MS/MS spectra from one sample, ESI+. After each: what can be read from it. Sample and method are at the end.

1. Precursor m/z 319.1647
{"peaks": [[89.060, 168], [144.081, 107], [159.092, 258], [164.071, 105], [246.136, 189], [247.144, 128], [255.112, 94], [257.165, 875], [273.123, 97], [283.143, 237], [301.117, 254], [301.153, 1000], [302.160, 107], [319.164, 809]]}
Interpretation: The ion is C17H23N2O4+. Retention time: 3.2 min.
Annotated peaks: m/z 144.081 C10H10N+; m/z 159.092 C10H11N2+; m/z 164.071 C9H10NO2+; m/z 246.136 C14H18N2O2+•; m/z 247.144 C14H19N2O2+ (loss of C3H4O2); m/z 255.112 C15H15N2O2+ (loss of C2H8O2); m/z 257.165 C16H21N2O+ (loss of CH2O3); m/z 273.123 C15H17N2O3+ (loss of C2H6O); m/z 283.143 C17H19N2O2+ (loss of 2 H2O); m/z 301.153 C17H21N2O3+ (loss of H2O); m/z 319.164 precursor

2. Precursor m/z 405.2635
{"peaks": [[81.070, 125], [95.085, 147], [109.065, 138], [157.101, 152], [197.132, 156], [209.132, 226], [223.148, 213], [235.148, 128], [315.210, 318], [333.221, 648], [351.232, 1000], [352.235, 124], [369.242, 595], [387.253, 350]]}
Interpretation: Ion C24H37O5+, likely [M+H]+ of C24H36O5; structure open. Likely class: Steroids and steroid derivatives. Retention time: 3.8 min.
Annotated peaks: m/z 81.070 C6H9+; m/z 95.085 C7H11+; m/z 109.065 C7H9O+; m/z 157.101 C12H13+; m/z 197.132 C15H17+; m/z 209.132 C16H17+; m/z 315.210 C24H27+ (loss of H10O5); m/z 333.221 C24H29O+ (loss of H8O4); m/z 351.232 C24H31O2+ (loss of 3 H2O); m/z 369.242 C24H33O3+ (loss of 2 H2O); m/z 387.253 C24H35O4+ (loss of H2O)
Candidates for C24H36O5 [M+H]+, with the chance of each: 0.15 12alpha-hydroxy-3,7-diketocholanic acid, CC(CCC(=O)O)C1CCC2C3C(=O)CC4CC(=O)CCC4(C)C3CC(O)C12C; 0.09 3alpha,12alpha-Dihydroxy-6-oxo-5beta-chol-7-en-24-oic Acid, CC(CCC(=O)O)C1CCC2C3=CC(=O)C4CC(O)CCC4(C)C3CC(O)C21C; 0.04 6,7-diketolithocholic acid, CC(CCC(=O)O)C1CCC2C3C(=O)C(=O)C4CC(O)CCC4(C)C3CCC12C; 0.04 3alpha-Hydroxy-1,7-dioxo-5beta-cholan-24-oic Acid, CC(CCC(=O)O)C1CCC2C3C(=O)CC4CC(O)CC(=O)C4(C)C3CCC12C; 0.03 2beta,3beta-Dihydroxy-6-oxo-5alpha-chol-7-en-24-oic acid, CC(CCC(=O)O)C1CCC2C3=CC(=O)C4CC(O)C(O)CC4(C)C3CCC21C; 0.65 other

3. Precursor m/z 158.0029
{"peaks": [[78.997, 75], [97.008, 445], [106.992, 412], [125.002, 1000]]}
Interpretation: No annotation. Retention time: 4.0 min.

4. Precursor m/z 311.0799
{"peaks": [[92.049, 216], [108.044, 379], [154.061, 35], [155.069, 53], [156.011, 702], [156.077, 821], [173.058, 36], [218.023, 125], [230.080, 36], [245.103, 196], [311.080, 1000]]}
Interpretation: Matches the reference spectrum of Sulfadimethoxine. Formula C12H14N4O4S, ion [M+H]+, structure c1c(NS(=O)(=O)c2ccc(N)cc2)nc(OC)nc1OC. Could also be Sulfadoxine (COc1ncnc(NS(=O)(=O)c2ccc(N)cc2)c1OC). Compound class: Benzene and substituted derivatives. Retention time: 3.5 min.
Annotated peaks: m/z 92.049 C6H6N+; m/z 108.044 C6H6NO+; m/z 154.061 C6H8N3O2+; m/z 156.011 C6H6NO2S+; m/z 156.077 C6H10N3O2+; m/z 218.023 C6H8N3O4S+ (loss of C6H7N); m/z 245.103 C12H13N4O2+ (loss of H2O2S); m/z 311.080 precursor

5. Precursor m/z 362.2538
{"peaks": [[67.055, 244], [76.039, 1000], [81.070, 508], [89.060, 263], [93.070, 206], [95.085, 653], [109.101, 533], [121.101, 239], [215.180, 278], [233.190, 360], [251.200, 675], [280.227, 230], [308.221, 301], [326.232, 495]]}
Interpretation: Ion C18H36NO6+, likely [M+H]+ of C18H35NO6; structure open. Likely class: Carboxylic acids and derivatives. Retention time: 3.4 min.
Annotated peaks: m/z 67.055 C5H7+; m/z 76.039 C2H6NO2+; m/z 81.070 C6H9+; m/z 89.060 C4H9O2+; m/z 93.070 C7H9+; m/z 95.085 C7H11+; m/z 109.101 C8H13+; m/z 121.101 C9H13+; m/z 215.180 C16H23+; m/z 233.190 C16H25O+; m/z 251.200 C16H27O2+; m/z 280.227 C17H30NO2+ (loss of CH6O4); m/z 308.221 C18H30NO3+ (loss of 3 H2O); m/z 326.232 C18H32NO4+ (loss of 2 H2O)
Candidates for C18H35NO6 [M+H]+, with the chance of each: 0.16 O=C(O)CNC(=O)CCCCCCCC(O)C(O)CCCCCCO (in silico); 0.84 other

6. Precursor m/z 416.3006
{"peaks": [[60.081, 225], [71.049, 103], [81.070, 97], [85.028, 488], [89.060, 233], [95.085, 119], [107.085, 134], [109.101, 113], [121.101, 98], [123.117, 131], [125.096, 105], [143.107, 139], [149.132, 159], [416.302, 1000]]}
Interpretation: acylcarnitine; CAR 15:1;O2; C22H41NO6; [M+H]+. The places of the oxygens and of any double bond are not determined. Retention time: 3.7 min.
Annotated peaks: m/z 60.081 C3H10N+; m/z 71.049 C4H7O+; m/z 81.070 C6H9+; m/z 85.028 C4H5O2+; m/z 95.085 C7H11+; m/z 107.085 C8H11+; m/z 109.101 C8H13+; m/z 121.101 C9H13+; m/z 123.117 C9H15+; m/z 125.096 C8H13O+; m/z 143.107 C8H15O2+; m/z 149.132 C11H17+; m/z 416.302 precursor

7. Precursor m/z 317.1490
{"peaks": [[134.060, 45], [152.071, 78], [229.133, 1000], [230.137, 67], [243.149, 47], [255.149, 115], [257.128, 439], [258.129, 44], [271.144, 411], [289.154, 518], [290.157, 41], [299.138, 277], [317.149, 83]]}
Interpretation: Ion C17H21N2O4+, likely [M+H]+ of C17H20N2O4; structure open. Likely class: Tetrapyrroles and derivatives. Retention time: 3.6 min.
Annotated peaks: m/z 134.060 C8H8NO+; m/z 152.071 C8H10NO2+; m/z 229.133 C14H17N2O+ (loss of C3H4O3); m/z 243.149 C15H19N2O+ (loss of C2H2O3); m/z 255.149 C16H19N2O+ (loss of CH2O3); m/z 257.128 C15H17N2O2+ (loss of C2H4O2); m/z 271.144 C16H19N2O2+ (loss of CH2O2); m/z 289.154 C16H21N2O3+ (loss of CO); m/z 299.138 C17H19N2O3+ (loss of H2O); m/z 317.149 precursor
Candidates for C17H20N2O4 [M+H]+, with the chance of each: 0.11 CCC1=C(C)C(=O)NC1=Cc1[nH]c(C=O)c(CCC(=O)O)c1C (in silico); 0.05 CCC1=C(C)C(=Cc2[nH]c(C=O)c(CCC(=O)O)c2C)NC1=O (in silico); 0.84 other

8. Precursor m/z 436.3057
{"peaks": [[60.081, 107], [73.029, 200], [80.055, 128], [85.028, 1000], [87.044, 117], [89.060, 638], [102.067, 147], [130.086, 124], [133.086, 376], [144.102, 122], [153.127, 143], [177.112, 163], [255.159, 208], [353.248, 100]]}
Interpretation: CAR 18:4;O, C25H41NO5, [M+H]+; acylcarnitine by its class-specific fragments. Only the carbons, unsaturation and extra oxygens of the chain are known. Retention time: 3.7 min.
Annotated peaks: m/z 60.081 C3H10N+; m/z 73.029 C3H5O2+; m/z 85.028 C4H5O2+; m/z 87.044 C4H7O2+; m/z 130.086 C6H12NO2+; m/z 144.102 C7H14NO2+; m/z 153.127 C10H17O+; m/z 255.159 C14H23O4+; m/z 353.248 C24H33O2+ (loss of CH9NO3)

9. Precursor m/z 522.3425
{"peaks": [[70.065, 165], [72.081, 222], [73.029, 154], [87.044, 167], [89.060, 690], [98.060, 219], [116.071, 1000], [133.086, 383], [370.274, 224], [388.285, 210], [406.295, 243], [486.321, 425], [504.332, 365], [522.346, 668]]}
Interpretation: No confident match or formula. Retention time: 3.9 min.

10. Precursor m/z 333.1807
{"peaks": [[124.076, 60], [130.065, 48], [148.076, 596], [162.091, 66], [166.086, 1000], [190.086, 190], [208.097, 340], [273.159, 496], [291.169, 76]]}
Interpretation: Ion C18H25N2O4+, likely [M+H]+ of C18H24N2O4; structure open. Retention time: 3.7 min.
Annotated peaks: m/z 124.076 C7H10NO+; m/z 130.065 C9H8N+; m/z 148.076 C9H10NO+; m/z 162.091 C10H12NO+; m/z 166.086 C9H12NO2+; m/z 190.086 C11H12NO2+; m/z 208.097 C11H14NO3+; m/z 273.159 C16H21N2O2+ (loss of C2H4O2); m/z 291.169 C16H23N2O3+ (loss of C2H2O)

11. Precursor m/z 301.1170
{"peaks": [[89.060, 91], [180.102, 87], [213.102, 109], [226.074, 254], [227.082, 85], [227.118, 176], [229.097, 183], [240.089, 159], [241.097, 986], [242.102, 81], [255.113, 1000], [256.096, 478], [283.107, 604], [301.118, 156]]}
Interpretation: The ion is C16H17N2O4+. Retention time: 3.1 min.
Annotated peaks: m/z 180.102 C10H14NO2+; m/z 213.102 C13H13N2O+ (loss of C3H4O3); m/z 226.074 C13H10N2O2+•; m/z 227.082 C13H11N2O2+ (loss of C3H6O2); m/z 227.118 C14H15N2O+ (loss of C2H2O3); m/z 229.097 C13H13N2O2+ (loss of C3H4O2); m/z 240.089 C14H12N2O2+•; m/z 241.097 C14H13N2O2+ (loss of C2H4O2); m/z 255.113 C15H15N2O2+ (loss of CH2O2); m/z 256.096 C15H14NO3+ (loss of CH3NO); m/z 283.107 C16H15N2O3+ (loss of H2O); m/z 301.118 precursor
Candidates for C16H16N2O4 [M+H]+, with the chance of each: 0.08 C=CC1=C(C)C(=CC2=NC(=O)C(CCC(=O)O)=C2C)NC1=O; 0.06 C=CC1=C(C)C(=O)NC1=CC1=C(C)C(=CCC(=O)O)C(=O)N1 (in silico); 0.03 CCc1cc(=O)n(C)c2c1C(=O)C1=C(NC(O)C=C1C)C2=O; 0.83 other

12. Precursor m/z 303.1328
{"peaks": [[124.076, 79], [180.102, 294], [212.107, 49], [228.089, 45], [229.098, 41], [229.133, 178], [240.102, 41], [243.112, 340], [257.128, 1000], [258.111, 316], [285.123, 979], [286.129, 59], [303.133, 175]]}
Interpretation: Ion C16H19N2O4+, likely [M+H]+ of C16H18N2O4; structure open. Retention time: 3.2 min.
Annotated peaks: m/z 124.076 C7H10NO+; m/z 180.102 C10H14NO2+; m/z 212.107 C14H14NO+ (loss of C2H5NO3); m/z 229.133 C14H17N2O+ (loss of C2H2O3); m/z 240.102 C15H14NO2+ (loss of CH5NO2); m/z 243.112 C14H15N2O2+ (loss of C2H4O2); m/z 257.128 C15H17N2O2+ (loss of CH2O2); m/z 285.123 C16H17N2O3+ (loss of H2O); m/z 303.133 precursor
Candidates for C16H18N2O4 [M+H]+, with the chance of each: 0.25 C=CC1=C(C)C(=CC2=C(C)C(CCC(=O)O)C(=O)N2)NC1=O; 0.25 C=CC1=C(C)C(=O)NC1=CC1=C(C)C(CCC(=O)O)C(=O)N1; 0.50 other

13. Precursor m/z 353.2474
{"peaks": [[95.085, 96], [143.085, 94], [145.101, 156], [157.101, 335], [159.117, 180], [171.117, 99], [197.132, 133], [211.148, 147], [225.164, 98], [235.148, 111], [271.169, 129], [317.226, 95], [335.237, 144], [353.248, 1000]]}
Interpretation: The ion is C24H33O2+. Likely class: Steroids and steroid derivatives. May be an in-source fragment. Retention time: 3.9 min.
Annotated peaks: m/z 95.085 C7H11+; m/z 143.085 C11H11+; m/z 145.101 C11H13+; m/z 157.101 C12H13+; m/z 159.117 C12H15+; m/z 171.117 C13H15+; m/z 197.132 C15H17+; m/z 211.148 C16H19+; m/z 225.164 C17H21+; m/z 235.148 C18H19+; m/z 271.169 C18H23O2+ (loss of C6H10); m/z 317.226 C24H29+ (loss of 2 H2O); m/z 335.237 C24H31O+ (loss of H2O); m/z 353.248 precursor

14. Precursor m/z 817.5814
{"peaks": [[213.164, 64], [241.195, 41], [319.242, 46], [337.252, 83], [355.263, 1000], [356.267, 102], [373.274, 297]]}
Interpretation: The ion is C48H81O10+. Likely class: Steroids and steroid derivatives. Retention time: 4.3 min.
Annotated peaks: m/z 213.164 C16H21+; m/z 241.195 C18H25+; m/z 319.242 C24H31+; m/z 337.252 C24H33O+; m/z 355.263 C24H35O2+; m/z 373.274 C24H37O3+
Candidates for C24H40O5 [2M+H]+, with the chance of each: 0.30 Muricholic acid, CC(CCC(=O)O)C1CCC2C3C(O)C(O)C4CC(O)CCC4(C)C3CCC12C; 0.70 other

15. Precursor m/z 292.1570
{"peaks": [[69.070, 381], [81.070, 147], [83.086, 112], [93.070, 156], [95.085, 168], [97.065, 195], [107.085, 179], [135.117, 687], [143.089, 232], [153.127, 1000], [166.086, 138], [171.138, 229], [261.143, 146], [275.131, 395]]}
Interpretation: The ion is C13H26NO4S+. Likely class: Carboxylic acids and derivatives. Retention time: 3.9 min.
Annotated peaks: m/z 69.070 C5H9+; m/z 81.070 C6H9+; m/z 83.086 C6H11+; m/z 93.070 C7H9+; m/z 95.085 C7H11+; m/z 97.065 C6H9O+; m/z 107.085 C8H11+; m/z 135.117 C10H15+; m/z 143.089 C8H15S+; m/z 153.127 C10H17O+; m/z 171.138 C10H19O2+; m/z 275.131 C13H23O4S+ (loss of NH3)

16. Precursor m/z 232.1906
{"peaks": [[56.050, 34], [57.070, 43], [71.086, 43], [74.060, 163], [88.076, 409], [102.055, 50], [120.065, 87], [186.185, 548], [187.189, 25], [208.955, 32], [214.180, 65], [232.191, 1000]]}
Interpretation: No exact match. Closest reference: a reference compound, CCCCCCCCNC(CO)C(=O)O ([M+H]+ 218.1751), shifted by +14.0157 (+CH2). Ion C12H26NO3+, neutral C12H25NO3. Suggests one more CH2 (methylated form or homolog). Treat the relationship as a lead only. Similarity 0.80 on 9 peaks. Retention time: 3.4 min.
Annotated peaks: m/z 56.050 C3H6N+; m/z 57.070 C4H9+; m/z 71.086 C5H11+; m/z 74.060 C3H8NO+; m/z 88.076 C4H10NO+; m/z 102.055 C4H8NO2+; m/z 120.065 C4H10NO3+; m/z 186.185 C11H24NO+ (loss of CH2O2); m/z 214.180 C12H24NO2+ (loss of H2O); m/z 232.191 precursor

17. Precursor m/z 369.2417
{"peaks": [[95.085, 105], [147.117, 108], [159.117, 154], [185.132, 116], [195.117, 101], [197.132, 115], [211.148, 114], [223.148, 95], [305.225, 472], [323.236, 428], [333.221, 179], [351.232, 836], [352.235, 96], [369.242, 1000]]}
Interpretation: The ion is C24H33O3+. Likely class: Steroids and steroid derivatives. May be an in-source fragment. Retention time: 4.3 min.
Annotated peaks: m/z 95.085 C7H11+; m/z 147.117 C11H15+; m/z 159.117 C12H15+; m/z 185.132 C14H17+; m/z 195.117 C15H15+; m/z 197.132 C15H17+; m/z 211.148 C16H19+; m/z 223.148 C17H19+; m/z 305.225 C23H29+ (loss of CH2O2 + H2O); m/z 323.236 C23H31O+ (loss of CH2O2); m/z 333.221 C24H29O+ (loss of 2 H2O); m/z 351.232 C24H31O2+ (loss of H2O); m/z 369.242 precursor

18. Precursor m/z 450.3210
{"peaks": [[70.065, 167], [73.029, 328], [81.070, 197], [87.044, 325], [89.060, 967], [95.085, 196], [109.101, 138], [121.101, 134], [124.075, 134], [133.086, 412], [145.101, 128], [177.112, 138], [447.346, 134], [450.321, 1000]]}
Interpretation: The ion is C26H44NO5+. Retention time: 3.6 min.
Annotated peaks: m/z 70.065 C4H8N+; m/z 73.029 C3H5O2+; m/z 81.070 C6H9+; m/z 87.044 C4H7O2+; m/z 95.085 C7H11+; m/z 109.101 C8H13+; m/z 121.101 C9H13+; m/z 145.101 C11H13+; m/z 450.321 precursor

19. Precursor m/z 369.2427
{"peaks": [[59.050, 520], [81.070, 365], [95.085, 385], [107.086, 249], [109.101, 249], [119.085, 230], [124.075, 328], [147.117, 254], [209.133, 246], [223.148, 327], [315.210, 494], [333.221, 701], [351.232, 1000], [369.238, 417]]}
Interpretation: Level 4: C24H33O3+. Retention time: 3.8 min.
Annotated peaks: m/z 59.050 C3H7O+; m/z 81.070 C6H9+; m/z 95.085 C7H11+; m/z 107.086 C8H11+; m/z 109.101 C8H13+; m/z 119.085 C9H11+; m/z 147.117 C11H15+; m/z 209.133 C16H17+; m/z 223.148 C17H19+; m/z 315.210 C24H27+ (loss of 3 H2O); m/z 333.221 C24H29O+ (loss of 2 H2O); m/z 351.232 C24H31O2+ (loss of H2O); m/z 369.238 precursor

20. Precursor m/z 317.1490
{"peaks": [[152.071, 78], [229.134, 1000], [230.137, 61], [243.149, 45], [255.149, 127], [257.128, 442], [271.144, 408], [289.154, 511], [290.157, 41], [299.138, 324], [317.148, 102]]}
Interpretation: Ion C17H21N2O4+, likely [M+H]+ of C17H20N2O4; structure open. Likely class: Tetrapyrroles and derivatives. Retention time: 4.2 min.
Annotated peaks: m/z 152.071 C8H10NO2+; m/z 229.134 C14H17N2O+ (loss of C3H4O3); m/z 243.149 C15H19N2O+ (loss of C2H2O3); m/z 255.149 C16H19N2O+ (loss of CH2O3); m/z 257.128 C15H17N2O2+ (loss of C2H4O2); m/z 271.144 C16H19N2O2+ (loss of CH2O2); m/z 289.154 C16H21N2O3+ (loss of CO); m/z 299.138 C17H19N2O3+ (loss of H2O); m/z 317.148 precursor
Candidates for C17H20N2O4 [M+H]+, with the chance of each: 0.11 CCC1=C(C)C(=O)NC1=Cc1[nH]c(C=O)c(CCC(=O)O)c1C (in silico); 0.05 CCC1=C(C)C(=Cc2[nH]c(C=O)c(CCC(=O)O)c2C)NC1=O (in silico); 0.84 other

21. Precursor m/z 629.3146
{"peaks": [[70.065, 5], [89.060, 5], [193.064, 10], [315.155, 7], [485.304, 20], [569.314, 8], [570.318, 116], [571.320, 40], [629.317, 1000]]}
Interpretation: No annotation. Retention time: 3.0 min.

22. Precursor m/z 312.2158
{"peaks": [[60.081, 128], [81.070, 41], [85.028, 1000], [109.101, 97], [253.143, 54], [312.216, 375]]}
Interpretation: CAR 10:2, C17H29NO4, [M+H]+; acylcarnitine by its class-specific fragments. Retention time: 3.2 min.
Annotated peaks: m/z 60.081 C3H10N+; m/z 81.070 C6H9+; m/z 85.028 C4H5O2+; m/z 109.101 C8H13+; m/z 253.143 C14H21O4+ (loss of C3H9N); m/z 312.216 precursor

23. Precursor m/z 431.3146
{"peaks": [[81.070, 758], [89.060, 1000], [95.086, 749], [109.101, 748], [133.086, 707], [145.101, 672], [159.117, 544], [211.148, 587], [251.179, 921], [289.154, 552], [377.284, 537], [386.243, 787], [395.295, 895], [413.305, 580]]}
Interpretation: The ion is C27H43O4+. Likely class: Steroids and steroid derivatives. Retention time: 4.2 min.
Annotated peaks: m/z 81.070 C6H9+; m/z 95.086 C7H11+; m/z 109.101 C8H13+; m/z 145.101 C11H13+; m/z 159.117 C12H15+; m/z 211.148 C16H19+; m/z 377.284 C27H37O+ (loss of 3 H2O); m/z 395.295 C27H39O2+ (loss of 2 H2O); m/z 413.305 C27H41O3+ (loss of H2O)

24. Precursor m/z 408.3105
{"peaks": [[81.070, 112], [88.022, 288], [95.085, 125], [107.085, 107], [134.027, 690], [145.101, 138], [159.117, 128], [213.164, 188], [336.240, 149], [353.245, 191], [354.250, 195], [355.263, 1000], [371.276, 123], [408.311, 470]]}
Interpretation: The ion is C24H42NO4+. Likely class: Steroids and steroid derivatives. Retention time: 4.1 min.
Annotated peaks: m/z 81.070 C6H9+; m/z 95.085 C7H11+; m/z 107.085 C8H11+; m/z 145.101 C11H13+; m/z 159.117 C12H15+; m/z 213.164 C16H21+; m/z 355.263 C24H35O2+ (loss of 2 H2O + NH3); m/z 408.311 precursor

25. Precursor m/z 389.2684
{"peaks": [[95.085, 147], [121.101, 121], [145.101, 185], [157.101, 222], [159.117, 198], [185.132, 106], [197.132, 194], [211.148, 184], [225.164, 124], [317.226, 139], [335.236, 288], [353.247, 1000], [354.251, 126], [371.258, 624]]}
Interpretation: Putatively 3alpha,6beta,7beta,12alpha-Tetrahydroxy-5beta-cholan-24-oic Acid (C24H40O6, [M+H-2H2O]+): C12(C)C(O)CC3C(C(O)C(O)C4CC(O)CCC43C)C1CCC2C(C)CCC(=O)O Alternative with the same formula: 1beta-Hydroxycholic acid (CC(CCC(=O)O)C1CCC2C3C(O)CC4CC(O)CC(O)C4(C)C3CC(O)C12C). Class: Lipids and lipid-like molecules > Steroids and steroid derivatives. Retention time: 3.9 min.
Annotated peaks: m/z 95.085 C7H11+; m/z 145.101 C11H13+; m/z 157.101 C12H13+; m/z 159.117 C12H15+; m/z 185.132 C14H17+; m/z 197.132 C15H17+; m/z 211.148 C16H19+; m/z 225.164 C17H21+; m/z 317.226 C24H29+ (loss of H8O4); m/z 335.236 C24H31O+ (loss of 3 H2O); m/z 353.247 C24H33O2+ (loss of 2 H2O); m/z 371.258 C24H35O3+ (loss of H2O)

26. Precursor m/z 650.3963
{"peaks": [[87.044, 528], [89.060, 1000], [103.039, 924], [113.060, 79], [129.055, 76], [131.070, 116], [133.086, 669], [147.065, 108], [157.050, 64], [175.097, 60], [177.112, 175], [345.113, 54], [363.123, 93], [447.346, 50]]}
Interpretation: Ion C28H60NO15+, likely [M+NH4]+ of C28H56O15; structure open. Likely class: Carboxylic acids and derivatives. Retention time: 3.0 min.
Annotated peaks: m/z 87.044 C4H7O2+; m/z 89.060 C4H9O2+; m/z 103.039 C4H7O3+; m/z 113.060 C6H9O2+; m/z 129.055 C6H9O3+; m/z 131.070 C6H11O3+; m/z 147.065 C6H11O4+; m/z 157.050 C7H9O4+; m/z 175.097 C8H15O4+; m/z 177.112 C8H17O4+
Candidates for C28H56O15 [M+NH4]+, with the chance of each: 0.06 CCOC(=O)COCCOCCOCCOCCOCCOCCOCCOCCOCCOCCOCCOCCO (in silico); 0.04 COC(=O)CCOCCOCCOCCOCCOCCOCCOCCOCCOCCOCCOCCOCCO; 0.90 other

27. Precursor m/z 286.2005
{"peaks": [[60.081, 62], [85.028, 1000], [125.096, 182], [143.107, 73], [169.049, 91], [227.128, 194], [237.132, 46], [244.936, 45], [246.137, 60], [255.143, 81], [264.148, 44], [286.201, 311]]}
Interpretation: Lipid: CAR 8:1 (C15H27NO4, [M+H]+). Double-bond position and branching are not determined. Retention time: 3.9 min.
Annotated peaks: m/z 60.081 C3H10N+; m/z 85.028 C4H5O2+; m/z 125.096 C8H13O+; m/z 143.107 C8H15O2+; m/z 227.128 C12H19O4+ (loss of C3H9N); m/z 286.201 precursor

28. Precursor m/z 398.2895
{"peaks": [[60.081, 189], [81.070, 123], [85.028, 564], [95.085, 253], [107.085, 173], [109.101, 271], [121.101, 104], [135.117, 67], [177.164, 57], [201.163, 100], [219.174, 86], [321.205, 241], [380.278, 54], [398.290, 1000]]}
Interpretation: CAR 15:2;O, C22H39NO5, [M+H]+; acylcarnitine by its class-specific fragments. The places of the oxygens and of any double bond are not determined. Retention time: 4.3 min.
Annotated peaks: m/z 60.081 C3H10N+; m/z 81.070 C6H9+; m/z 85.028 C4H5O2+; m/z 95.085 C7H11+; m/z 107.085 C8H11+; m/z 109.101 C8H13+; m/z 121.101 C9H13+; m/z 135.117 C10H15+; m/z 177.164 C13H21+; m/z 201.163 C15H21+; m/z 219.174 C15H23O+; m/z 321.205 C19H29O4+ (loss of C3H11NO); m/z 380.278 C22H38NO4+ (loss of H2O); m/z 398.290 precursor

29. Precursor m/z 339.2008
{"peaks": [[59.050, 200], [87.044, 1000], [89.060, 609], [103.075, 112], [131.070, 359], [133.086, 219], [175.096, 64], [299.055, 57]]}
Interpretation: Ion C15H31O8+, likely [M+H]+ of C15H30O8; structure open. Retention time: 3.4 min.
Annotated peaks: m/z 59.050 C3H7O+; m/z 87.044 C4H7O2+; m/z 89.060 C4H9O2+; m/z 103.075 C5H11O2+; m/z 131.070 C6H11O3+; m/z 175.096 C8H15O4+
Candidates for C15H30O8 [M+H]+, with the chance of each: 0.32 COCCOCCOCCOCCOCCOCCC(=O)OC; 0.68 other

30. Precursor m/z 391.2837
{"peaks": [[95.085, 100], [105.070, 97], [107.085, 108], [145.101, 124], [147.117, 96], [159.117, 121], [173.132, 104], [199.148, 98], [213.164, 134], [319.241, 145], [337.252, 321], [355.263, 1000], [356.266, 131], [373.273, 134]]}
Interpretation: [M+H-H2O]+, C24H40O5, CC(CCC(=O)O)C1CCC2C3C(O)CC4CC(O)CCC4(C)C3CC(O)C12C, cholic acid [level 2] Ambiguous: 3a,4b,7a-trihydroxy-5b-cholanoic acid (CC(CCC(=O)O)C1CCC2C3C(O)CC4C(O)C(O)CCC4(C)C3CCC12C) fits too. Belongs to Lipids and lipid-like molecules / Steroids and steroid derivatives. Retention time: 4.2 min.
Annotated peaks: m/z 95.085 C7H11+; m/z 105.070 C8H9+; m/z 107.085 C8H11+; m/z 145.101 C11H13+; m/z 147.117 C11H15+; m/z 159.117 C12H15+; m/z 173.132 C13H17+; m/z 199.148 C15H19+; m/z 213.164 C16H21+; m/z 319.241 C24H31+ (loss of H8O4); m/z 337.252 C24H33O+ (loss of 3 H2O); m/z 355.263 C24H35O2+ (loss of 2 H2O); m/z 373.273 C24H37O3+ (loss of H2O)

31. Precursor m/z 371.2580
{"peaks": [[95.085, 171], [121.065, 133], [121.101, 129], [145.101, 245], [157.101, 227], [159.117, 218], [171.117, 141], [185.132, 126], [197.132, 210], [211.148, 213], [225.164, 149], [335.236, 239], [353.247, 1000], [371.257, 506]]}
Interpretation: The ion is C24H35O3+. Likely class: Steroids and steroid derivatives. Retention time: 3.9 min.
Annotated peaks: m/z 95.085 C7H11+; m/z 121.065 C8H9O+; m/z 121.101 C9H13+; m/z 145.101 C11H13+; m/z 157.101 C12H13+; m/z 159.117 C12H15+; m/z 171.117 C13H15+; m/z 185.132 C14H17+; m/z 197.132 C15H17+; m/z 211.148 C16H19+; m/z 225.164 C17H21+; m/z 335.236 C24H31O+ (loss of 2 H2O); m/z 353.247 C24H33O2+ (loss of H2O); m/z 371.257 precursor

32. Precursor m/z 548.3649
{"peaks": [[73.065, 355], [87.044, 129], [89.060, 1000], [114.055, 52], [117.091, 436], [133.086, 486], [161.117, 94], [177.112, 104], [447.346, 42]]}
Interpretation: Ion C24H54NO12+, likely [M+NH4]+ of C24H50O12; structure open. Likely class: Organooxygen compounds. Retention time: 3.3 min.
Annotated peaks: m/z 73.065 C4H9O+; m/z 87.044 C4H7O2+; m/z 89.060 C4H9O2+; m/z 117.091 C6H13O2+; m/z 161.117 C8H17O3+; m/z 177.112 C8H17O4+
Candidates for C24H50O12 [M+NH4]+, with the chance of each: 0.20 CCOCCOCCOCCOCCOCCOCCOCCOCCOCCOCCOCCO (in silico); 0.03 CCC(O)COCCOCCOCCOCCOCCOCCOCCOCCOCCOCCO; 0.77 other

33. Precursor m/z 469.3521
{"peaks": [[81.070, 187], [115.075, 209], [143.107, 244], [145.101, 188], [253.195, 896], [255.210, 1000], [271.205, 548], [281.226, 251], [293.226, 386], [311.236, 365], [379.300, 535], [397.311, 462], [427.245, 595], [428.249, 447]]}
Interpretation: Ion C27H49O6+, likely [M+H]+ of C27H48O6; structure open. Likely class: Steroids and steroid derivatives. Retention time: 4.3 min.
Annotated peaks: m/z 81.070 C6H9+; m/z 115.075 C6H11O2+; m/z 143.107 C8H15O2+; m/z 145.101 C11H13+; m/z 253.195 C19H25+; m/z 255.210 C19H27+; m/z 379.300 C27H39O+ (loss of H10O5); m/z 397.311 C27H41O2+ (loss of H8O4)

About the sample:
Organism: Homo sapiens
MS platform: Q Exactive
Study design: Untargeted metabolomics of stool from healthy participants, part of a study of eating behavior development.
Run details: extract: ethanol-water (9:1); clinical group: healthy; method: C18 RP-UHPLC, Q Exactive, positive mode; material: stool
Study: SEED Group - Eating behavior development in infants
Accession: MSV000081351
